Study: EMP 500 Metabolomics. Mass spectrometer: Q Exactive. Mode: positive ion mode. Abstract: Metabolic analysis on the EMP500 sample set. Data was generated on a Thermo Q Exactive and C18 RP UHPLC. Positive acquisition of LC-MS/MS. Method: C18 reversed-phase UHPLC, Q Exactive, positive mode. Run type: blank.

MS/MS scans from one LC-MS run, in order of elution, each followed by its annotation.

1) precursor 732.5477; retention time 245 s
strong (>30%): 59.050 [C3H7O+] 117.091 [C6H13O2+]
medium (5-30%): 175.133 [C9H19O3+]
weak (<5%): 115.076
Interpretation: Best structure, with high confidence: PPG (12), CC(O)COC(C)COC(C)COC(C)COC(C)COC(C)COC(C)COC(C)COC(C)COC(C)COC(C)COC(C)CO (C36H74O13, [M+NH4]+). Estimated probability 0.95.
Chance of each structure for C36H74O13 [M+NH4]+: PPG (12), CC(O)COC(C)COC(C)COC(C)COC(C)COC(C)COC(C)COC(C)COC(C)COC(C)COC(C)COC(C)CO: 95% | none of these: 5%

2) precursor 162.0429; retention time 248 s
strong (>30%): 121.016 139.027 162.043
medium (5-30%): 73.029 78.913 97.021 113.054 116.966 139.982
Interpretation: Unknown.

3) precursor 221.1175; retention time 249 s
strong (>30%): 57.070 [C4H9+] 90.977 147.044 [C9H7O2+ (loss of C4H10O)] 165.055 [C9H9O3+ (loss of C4H8)]
medium (5-30%): 165.043 203.108
Interpretation: Composition C13H17O3+; not identified further. Class: Cinnamic acids and derivatives. Estimated probability 1.00.

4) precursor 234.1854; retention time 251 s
strong (>30%): 105.034 [C7H5O+] 234.186 [precursor]
medium (5-30%): 54.984 57.071 [C4H9+] 88.022 119.153 179.108
Interpretation: Composition C15H24NO+; not identified further. Estimated probability 0.99.

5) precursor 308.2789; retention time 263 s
strong (>30%): 80.948 89.060 151.097 [C6H15O4+]
medium (5-30%): 57.070 [C4H9+] 69.034 [C4H5O+] 71.086 [C5H11+] 74.898 85.101 [C6H13+] 104.127 133.086
Interpretation: C16H38NO4+; most likely C16H34O4 as [M+NH4]+. No structure assigned. Class: Organooxygen compounds. Estimated probability 0.94.
Chance of each structure for C16H34O4 [M+NH4]+: 2-[2-(2-decoxyethoxy)ethoxy]ethanol, CCCCCCCCCCOCCOCCOCCO: 49% | 2-[2-[2-(8-methylnonoxy)ethoxy]ethoxy]ethanol, CC(C)CCCCCCCOCCOCCOCCO: 14% | 2-[2-[2-(3-methylnonoxy)ethoxy]ethoxy]ethanol, CCCCCCC(C)CCOCCOCCOCCO: 6% | 2-[2-[2-(7-methylnonoxy)ethoxy]ethoxy]ethanol, CCC(C)CCCCCCOCCOCCOCCO: 4% | none of these: 27%
